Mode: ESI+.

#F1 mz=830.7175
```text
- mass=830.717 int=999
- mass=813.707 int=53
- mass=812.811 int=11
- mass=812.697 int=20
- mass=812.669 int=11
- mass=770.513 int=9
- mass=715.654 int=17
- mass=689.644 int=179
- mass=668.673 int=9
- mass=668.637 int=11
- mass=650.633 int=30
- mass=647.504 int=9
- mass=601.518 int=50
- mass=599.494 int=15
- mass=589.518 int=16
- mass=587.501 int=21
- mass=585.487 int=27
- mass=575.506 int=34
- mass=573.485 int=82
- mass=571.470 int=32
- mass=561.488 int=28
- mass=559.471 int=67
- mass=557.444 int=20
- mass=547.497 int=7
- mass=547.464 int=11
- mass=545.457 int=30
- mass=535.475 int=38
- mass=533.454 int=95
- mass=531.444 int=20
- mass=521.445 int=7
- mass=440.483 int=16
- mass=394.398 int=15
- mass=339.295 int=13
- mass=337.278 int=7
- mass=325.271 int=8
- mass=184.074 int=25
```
Level 3: TG 49:4 | C52H92O6 | [M+NH4]+. Eluted at 9.8 min.
Assigned peaks: m/z 830.717 precursor; m/z 689.644 C45H85O4+ (loss of C7H11NO2); m/z 668.673 C46H86NO+ (loss of C6H10O5); m/z 668.637 C45H82NO2+ (loss of C7H14O4); m/z 650.633 C46H82O+•; m/z 601.518 C39H69O4+; m/z 589.518 C38H69O4+; m/z 587.501 C38H67O4+; m/z 585.487 C38H65O4+; m/z 575.506 C37H67O4+; m/z 573.485 C37H65O4+; m/z 571.470 C37H63O4+; m/z 561.488 C36H65O4+; m/z 559.471 C36H63O4+; m/z 557.444 C35H59NO4+•; m/z 545.457 C35H61O4+; m/z 535.475 C34H63O4+; m/z 533.454 C34H61O4+; m/z 531.444 C34H59O4+; m/z 440.483 C29H62NO+

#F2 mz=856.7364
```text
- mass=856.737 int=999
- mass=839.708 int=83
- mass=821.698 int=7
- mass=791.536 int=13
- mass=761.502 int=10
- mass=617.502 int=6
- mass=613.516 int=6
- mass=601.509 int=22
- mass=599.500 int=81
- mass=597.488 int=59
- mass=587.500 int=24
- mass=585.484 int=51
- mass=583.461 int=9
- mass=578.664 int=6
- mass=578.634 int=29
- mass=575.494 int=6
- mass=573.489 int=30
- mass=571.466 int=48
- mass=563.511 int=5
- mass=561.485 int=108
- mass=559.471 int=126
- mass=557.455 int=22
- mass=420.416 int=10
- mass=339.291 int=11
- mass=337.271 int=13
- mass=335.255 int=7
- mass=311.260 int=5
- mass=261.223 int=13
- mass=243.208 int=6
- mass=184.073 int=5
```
Level 3: TG 51:5 | C54H94O6 | [M+NH4]+. Eluted at 9.9 min.
Assigned peaks: m/z 856.737 precursor; m/z 839.708 C54H95O6+ (loss of NH3); m/z 821.698 C54H93O5+ (loss of H2O + NH3); m/z 613.516 C40H69O4+; m/z 601.509 C38H67NO4+•; m/z 599.500 C39H67O4+; m/z 597.488 C39H65O4+; m/z 587.500 C38H67O4+; m/z 578.664 C40H84N+; m/z 573.489 C37H65O4+; m/z 561.485 C36H65O4+; m/z 559.471 C36H63O4+; m/z 557.455 C36H61O4+; m/z 339.291 C21H39O3+; m/z 311.260 C19H35O3+; m/z 261.223 C18H29O+

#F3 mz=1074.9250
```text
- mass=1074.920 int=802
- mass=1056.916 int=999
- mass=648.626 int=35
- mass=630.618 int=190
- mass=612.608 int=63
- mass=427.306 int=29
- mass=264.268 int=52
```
C66H124NO9+; most likely C66H123NO9 as [M+H]+. No structure assigned. Likely class: Sphingolipids. Confidence 0.96. Eluted at 9.9 min.
Possible structures for C66H123NO9 [M+H]+ (probability): 0.17 CCCCCCC=CCCCCCCCCCC(=O)OC1C(OCC(NC(=O)CCCCCCCCCCCCCC=CCCCCCCCC)C(O)C=CCCCCCCCCCCCCC)OC(CO)C(O)C1O (in silico); 0.83 something else
Assigned peaks: m/z 1074.920 precursor; m/z 1056.916 C66H122NO8+ (loss of H2O); m/z 630.618 C42H80NO2+; m/z 612.608 C42H78NO+; m/z 264.268 C18H34N+

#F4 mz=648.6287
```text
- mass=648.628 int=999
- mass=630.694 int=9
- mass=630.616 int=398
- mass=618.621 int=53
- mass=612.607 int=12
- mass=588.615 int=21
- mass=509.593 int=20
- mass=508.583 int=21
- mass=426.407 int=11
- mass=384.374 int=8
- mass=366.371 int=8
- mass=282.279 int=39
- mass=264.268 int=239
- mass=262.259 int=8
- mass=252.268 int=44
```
Cer 18:1;O2/24:1, C42H81NO3, [M+H]+; ceramide by its class-specific fragments. Eluted at 9.9 min.
Assigned peaks: m/z 648.628 precursor; m/z 630.616 C42H80NO2+ (loss of H2O); m/z 618.621 C41H80NO2+ (loss of CH2O); m/z 508.583 C35H74N+ (loss of C7H8O3); m/z 282.279 C18H36NO+; m/z 264.268 C18H34N+; m/z 252.268 C17H34N+

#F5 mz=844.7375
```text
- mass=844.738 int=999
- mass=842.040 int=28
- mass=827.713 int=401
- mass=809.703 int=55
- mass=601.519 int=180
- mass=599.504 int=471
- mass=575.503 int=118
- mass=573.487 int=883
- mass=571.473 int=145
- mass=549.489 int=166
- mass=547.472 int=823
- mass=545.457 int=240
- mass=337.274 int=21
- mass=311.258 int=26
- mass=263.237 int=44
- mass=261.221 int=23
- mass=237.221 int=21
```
triacylglycerol; TG 50:4; C53H94O6; [M+NH4]+. Only the total of carbons and double bonds is known. Eluted at 9.9 min.
Assigned peaks: m/z 844.738 precursor; m/z 827.713 C53H95O6+ (loss of NH3); m/z 809.703 C53H93O5+ (loss of H2O + NH3); m/z 601.519 C39H69O4+; m/z 599.504 C39H67O4+; m/z 575.503 C37H67O4+; m/z 573.487 C37H65O4+; m/z 571.473 C37H63O4+; m/z 549.489 C35H65O4+; m/z 547.472 C35H63O4+; m/z 545.457 C35H61O4+; m/z 263.237 C18H31O+

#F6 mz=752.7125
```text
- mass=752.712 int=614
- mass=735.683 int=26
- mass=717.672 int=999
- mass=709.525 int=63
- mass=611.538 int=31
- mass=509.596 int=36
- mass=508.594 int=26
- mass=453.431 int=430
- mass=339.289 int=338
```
[M+NH4]+ of DG 18:1_26:0, C47H90O5 (rule-based lipid annotation). Eluted at 10.0 min.
Assigned peaks: m/z 752.712 precursor; m/z 717.672 C47H89O4+ (loss of H2O + NH3); m/z 453.431 C29H57O3+; m/z 339.289 C21H39O3+

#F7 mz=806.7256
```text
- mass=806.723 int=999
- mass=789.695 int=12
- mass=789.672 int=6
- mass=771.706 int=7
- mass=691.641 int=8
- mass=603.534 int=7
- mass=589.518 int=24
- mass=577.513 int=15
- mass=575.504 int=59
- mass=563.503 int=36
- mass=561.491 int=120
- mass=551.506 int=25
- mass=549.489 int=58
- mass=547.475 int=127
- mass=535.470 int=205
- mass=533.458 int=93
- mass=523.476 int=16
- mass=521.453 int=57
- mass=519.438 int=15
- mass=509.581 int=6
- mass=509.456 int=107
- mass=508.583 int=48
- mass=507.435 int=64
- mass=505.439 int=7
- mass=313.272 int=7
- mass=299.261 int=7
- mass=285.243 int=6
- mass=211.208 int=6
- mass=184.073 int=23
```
Composition C50H96NO6+; not identified further. Likely class: Glycerolipids. Confidence 1.00. Eluted at 10.0 min.
Assigned peaks: m/z 806.723 precursor; m/z 789.695 C50H93O6+ (loss of NH3); m/z 691.641 C48H83O2+ (loss of C2H13NO4); m/z 589.518 C38H69O4+; m/z 575.504 C37H67O4+; m/z 563.503 C36H67O4+; m/z 561.491 C36H65O4+; m/z 551.506 C35H67O4+; m/z 549.489 C35H65O4+; m/z 547.475 C35H63O4+; m/z 535.470 C34H63O4+; m/z 533.458 C34H61O4+; m/z 523.476 C33H63O4+; m/z 509.456 C32H61O4+; m/z 508.583 C35H74N+; m/z 184.073 C9H12O4+•

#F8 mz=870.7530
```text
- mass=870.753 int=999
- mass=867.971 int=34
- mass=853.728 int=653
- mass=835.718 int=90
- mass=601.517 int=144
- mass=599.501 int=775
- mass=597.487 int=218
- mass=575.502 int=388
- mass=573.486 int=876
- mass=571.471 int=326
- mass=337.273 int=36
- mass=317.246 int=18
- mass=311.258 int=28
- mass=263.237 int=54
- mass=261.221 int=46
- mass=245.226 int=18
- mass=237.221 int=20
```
Level 3: TG 52:5 | C55H96O6 | [M+NH4]+. Eluted at 10.0 min.
Assigned peaks: m/z 870.753 precursor; m/z 853.728 C55H97O6+ (loss of NH3); m/z 835.718 C55H95O5+ (loss of H2O + NH3); m/z 601.517 C39H69O4+; m/z 599.501 C39H67O4+; m/z 597.487 C39H65O4+; m/z 575.502 C37H67O4+; m/z 573.486 C37H65O4+; m/z 571.471 C37H63O4+; m/z 337.273 C21H37O3+; m/z 263.237 C18H31O+; m/z 261.221 C18H29O+

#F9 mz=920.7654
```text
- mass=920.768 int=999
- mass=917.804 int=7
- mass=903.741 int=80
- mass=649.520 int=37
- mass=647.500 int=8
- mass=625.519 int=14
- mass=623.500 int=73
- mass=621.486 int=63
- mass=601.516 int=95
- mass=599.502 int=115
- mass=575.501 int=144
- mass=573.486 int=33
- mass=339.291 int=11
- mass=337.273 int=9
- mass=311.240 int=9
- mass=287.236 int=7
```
Level 3: TG 56:8 | C59H98O6 | [M+NH4]+. Eluted at 10.0 min.
Assigned peaks: m/z 920.768 precursor; m/z 903.741 C59H99O6+ (loss of NH3); m/z 649.520 C43H69O4+; m/z 647.500 C43H67O4+; m/z 625.519 C41H69O4+; m/z 621.486 C41H65O4+; m/z 601.516 C39H69O4+; m/z 599.502 C39H67O4+; m/z 575.501 C37H67O4+; m/z 573.486 C37H65O4+; m/z 339.291 C21H39O3+; m/z 337.273 C21H37O3+; m/z 287.236 C20H31O+

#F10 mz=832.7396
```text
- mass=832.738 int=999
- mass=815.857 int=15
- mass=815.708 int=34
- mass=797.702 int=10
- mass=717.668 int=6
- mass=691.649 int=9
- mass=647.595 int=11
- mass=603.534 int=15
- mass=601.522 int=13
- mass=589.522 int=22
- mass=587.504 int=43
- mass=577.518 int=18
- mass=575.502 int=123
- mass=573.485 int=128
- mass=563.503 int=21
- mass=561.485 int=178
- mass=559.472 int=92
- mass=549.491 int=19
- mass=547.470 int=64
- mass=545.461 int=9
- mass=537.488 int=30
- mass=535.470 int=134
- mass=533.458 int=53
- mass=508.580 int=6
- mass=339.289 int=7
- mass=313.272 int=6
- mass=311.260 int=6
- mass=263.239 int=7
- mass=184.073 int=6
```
[M+NH4]+ of TG 49:3, C52H94O6 (rule-based lipid annotation). Eluted at 10.1 min.
Assigned peaks: m/z 832.738 precursor; m/z 815.708 C52H95O6+ (loss of NH3); m/z 797.702 C52H93O5+ (loss of H2O + NH3); m/z 647.595 C42H79O4+ (loss of C10H19NO2); m/z 603.534 C39H71O4+; m/z 601.522 C39H69O4+; m/z 589.522 C38H69O4+; m/z 587.504 C38H67O4+; m/z 577.518 C37H69O4+; m/z 575.502 C37H67O4+; m/z 573.485 C37H65O4+; m/z 563.503 C36H67O4+; m/z 561.485 C36H65O4+; m/z 559.472 C36H63O4+; m/z 549.491 C35H65O4+; m/z 547.470 C35H63O4+; m/z 537.488 C34H65O4+; m/z 535.470 C34H63O4+; m/z 533.458 C34H61O4+

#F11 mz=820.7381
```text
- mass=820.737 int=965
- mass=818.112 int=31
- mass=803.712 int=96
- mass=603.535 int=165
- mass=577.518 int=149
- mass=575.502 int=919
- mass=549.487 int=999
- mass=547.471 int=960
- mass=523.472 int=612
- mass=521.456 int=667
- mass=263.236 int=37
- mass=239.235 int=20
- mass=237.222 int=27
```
triacylglycerol; TG 48:2; C51H94O6; [M+NH4]+. Eluted at 10.1 min.
Assigned peaks: m/z 820.737 precursor; m/z 803.712 C51H95O6+ (loss of NH3); m/z 603.535 C39H71O4+; m/z 577.518 C37H69O4+; m/z 575.502 C37H67O4+; m/z 549.487 C35H65O4+; m/z 547.471 C35H63O4+; m/z 523.472 C33H63O4+; m/z 521.456 C33H61O4+

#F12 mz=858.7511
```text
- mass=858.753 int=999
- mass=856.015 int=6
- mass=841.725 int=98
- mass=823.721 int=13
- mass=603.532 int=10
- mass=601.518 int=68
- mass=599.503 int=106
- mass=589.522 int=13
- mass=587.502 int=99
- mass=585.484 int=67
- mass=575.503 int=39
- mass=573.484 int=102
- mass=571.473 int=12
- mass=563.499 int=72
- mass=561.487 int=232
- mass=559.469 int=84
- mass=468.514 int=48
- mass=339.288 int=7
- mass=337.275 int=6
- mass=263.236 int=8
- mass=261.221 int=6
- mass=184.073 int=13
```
Composition C54H100NO6+; not identified further. Likely class: Glycerolipids. Confidence 1.00. Eluted at 10.1 min.
Assigned peaks: m/z 858.753 precursor; m/z 841.725 C54H97O6+ (loss of NH3); m/z 823.721 C54H95O5+ (loss of H2O + NH3); m/z 603.532 C39H71O4+; m/z 601.518 C39H69O4+; m/z 599.503 C39H67O4+; m/z 589.522 C38H69O4+; m/z 587.502 C38H67O4+; m/z 575.503 C37H67O4+; m/z 571.473 C37H63O4+; m/z 561.487 C36H65O4+; m/z 559.469 C36H63O4+; m/z 468.514 C31H66NO+

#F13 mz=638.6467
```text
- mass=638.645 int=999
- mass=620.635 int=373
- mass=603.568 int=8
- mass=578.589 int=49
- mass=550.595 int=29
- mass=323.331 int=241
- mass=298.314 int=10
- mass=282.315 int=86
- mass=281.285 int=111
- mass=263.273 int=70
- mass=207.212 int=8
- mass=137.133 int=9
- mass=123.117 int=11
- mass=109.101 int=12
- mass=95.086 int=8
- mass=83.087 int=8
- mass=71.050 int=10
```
C41H84NO3+; most likely C41H83NO3 as [M+H]+. No structure assigned. Confidence 0.97. Eluted at 10.1 min.
Assigned peaks: m/z 638.645 precursor; m/z 620.635 C41H82NO2+ (loss of H2O); m/z 578.589 C38H76NO2+ (loss of C3H8O); m/z 550.595 C37H76NO+ (loss of C4H8O2); m/z 323.331 C22H43O+; m/z 282.315 C19H40N+; m/z 281.285 C19H37O+; m/z 263.273 C19H35+

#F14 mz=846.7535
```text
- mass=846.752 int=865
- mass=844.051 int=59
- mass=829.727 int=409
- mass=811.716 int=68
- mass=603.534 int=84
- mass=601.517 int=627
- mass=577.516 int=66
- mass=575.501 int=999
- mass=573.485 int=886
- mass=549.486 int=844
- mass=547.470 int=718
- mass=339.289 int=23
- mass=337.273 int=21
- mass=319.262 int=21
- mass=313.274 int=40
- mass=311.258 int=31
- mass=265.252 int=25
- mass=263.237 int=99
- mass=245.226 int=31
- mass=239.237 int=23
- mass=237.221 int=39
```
triacylglycerol; TG 50:3; C53H96O6; [M+NH4]+. Only the total of carbons and double bonds is known. Eluted at 10.1 min.
Assigned peaks: m/z 846.752 precursor; m/z 829.727 C53H97O6+ (loss of NH3); m/z 811.716 C53H95O5+ (loss of H2O + NH3); m/z 603.534 C39H71O4+; m/z 601.517 C39H69O4+; m/z 577.516 C37H69O4+; m/z 575.501 C37H67O4+; m/z 573.485 C37H65O4+; m/z 549.486 C35H65O4+; m/z 547.470 C35H63O4+; m/z 313.274 C19H37O3+; m/z 263.237 C18H31O+

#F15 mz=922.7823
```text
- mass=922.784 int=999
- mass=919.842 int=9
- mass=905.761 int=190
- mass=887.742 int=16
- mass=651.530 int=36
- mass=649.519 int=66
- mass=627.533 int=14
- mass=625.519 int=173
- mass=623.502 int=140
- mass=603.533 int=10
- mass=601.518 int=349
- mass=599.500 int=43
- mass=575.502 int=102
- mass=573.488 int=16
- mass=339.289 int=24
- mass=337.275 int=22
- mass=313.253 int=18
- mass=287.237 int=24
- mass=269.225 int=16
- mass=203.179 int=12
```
triacylglycerol; TG 56:7; C59H100O6; [M+NH4]+. Eluted at 10.2 min.
Assigned peaks: m/z 922.784 precursor; m/z 905.761 C59H101O6+ (loss of NH3); m/z 649.519 C43H69O4+; m/z 625.519 C41H69O4+; m/z 623.502 C41H67O4+; m/z 601.518 C39H69O4+; m/z 575.502 C37H67O4+; m/z 573.488 C37H65O4+; m/z 339.289 C21H39O3+; m/z 337.275 C21H37O3+; m/z 313.253 C22H33O+; m/z 287.237 C20H31O+; m/z 269.225 C20H29+

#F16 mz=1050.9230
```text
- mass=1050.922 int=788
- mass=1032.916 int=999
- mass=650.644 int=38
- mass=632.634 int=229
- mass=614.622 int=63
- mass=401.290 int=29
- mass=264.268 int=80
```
C64H124NO9+; most likely C64H123NO9 as [M+H]+. No structure assigned. Likely class: Sphingolipids. Confidence 0.94. Eluted at 10.2 min.
Possible structures for C64H123NO9 [M+H]+ (probability): 0.17 CCCCCCCCCCCCCC=CC(O)C(COC1OC(CO)C(O)C(O)C1OC(=O)CCCCCCCCCCCCCCC)NC(=O)CCCCCCCCCCCCCCCCCCCCCCC (in silico); 0.07 CCCCCCCCCCCCCC=CC(O)C(COC1OC(COC(=O)CCCCCCCCCCCCCCC)C(O)C(O)C1O)NC(=O)CCCCCCCCCCCCCCCCCCCCCCC (in silico); 0.76 something else
Assigned peaks: m/z 1050.922 precursor; m/z 1032.916 C64H122NO8+ (loss of H2O); m/z 632.634 C42H82NO2+; m/z 614.622 C42H80NO+; m/z 264.268 C18H34N+

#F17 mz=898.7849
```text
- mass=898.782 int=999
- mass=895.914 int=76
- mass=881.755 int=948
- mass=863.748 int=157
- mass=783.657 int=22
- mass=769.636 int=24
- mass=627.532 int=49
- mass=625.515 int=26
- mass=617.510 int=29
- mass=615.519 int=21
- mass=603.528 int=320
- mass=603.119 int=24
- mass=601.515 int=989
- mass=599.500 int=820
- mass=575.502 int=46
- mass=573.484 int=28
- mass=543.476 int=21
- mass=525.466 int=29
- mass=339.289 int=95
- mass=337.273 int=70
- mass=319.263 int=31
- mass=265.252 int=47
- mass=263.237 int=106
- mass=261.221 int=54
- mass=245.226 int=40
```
triacylglycerol; TG 54:5; C57H100O6; [M+NH4]+. Only the total of carbons and double bonds is known. Eluted at 10.2 min.
Assigned peaks: m/z 898.782 precursor; m/z 881.755 C57H101O6+ (loss of NH3); m/z 863.748 C57H99O5+ (loss of H2O + NH3); m/z 627.532 C41H71O4+; m/z 575.502 C37H67O4+; m/z 339.289 C21H39O3+; m/z 337.273 C21H37O3+; m/z 265.252 C18H33O+; m/z 263.237 C18H31O+; m/z 261.221 C18H29O+

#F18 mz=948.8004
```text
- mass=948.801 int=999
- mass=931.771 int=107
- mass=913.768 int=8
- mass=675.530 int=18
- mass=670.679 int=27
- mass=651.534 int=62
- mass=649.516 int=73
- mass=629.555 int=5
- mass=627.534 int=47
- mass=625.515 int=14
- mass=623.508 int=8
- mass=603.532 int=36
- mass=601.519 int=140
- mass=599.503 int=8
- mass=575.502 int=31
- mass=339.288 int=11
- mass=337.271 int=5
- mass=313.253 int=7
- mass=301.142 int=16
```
Lipid: TG 58:8 (C61H102O6, [M+NH4]+). Eluted at 10.2 min.
Assigned peaks: m/z 948.801 precursor; m/z 931.771 C61H103O6+ (loss of NH3); m/z 913.768 C61H101O5+ (loss of H2O + NH3); m/z 651.534 C43H71O4+; m/z 649.516 C43H69O4+; m/z 627.534 C41H71O4+; m/z 603.532 C39H71O4+; m/z 601.519 C39H69O4+; m/z 599.503 C39H67O4+; m/z 575.502 C37H67O4+; m/z 339.288 C21H39O3+; m/z 313.253 C22H33O+; m/z 301.142 C18H21O4+

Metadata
Species: Mus musculus
Material: dorsal root ganglia
Time: 24 weeks of age
Strain: C57BL/6
Treatment: high-fat diet plus streptozotocin
Project: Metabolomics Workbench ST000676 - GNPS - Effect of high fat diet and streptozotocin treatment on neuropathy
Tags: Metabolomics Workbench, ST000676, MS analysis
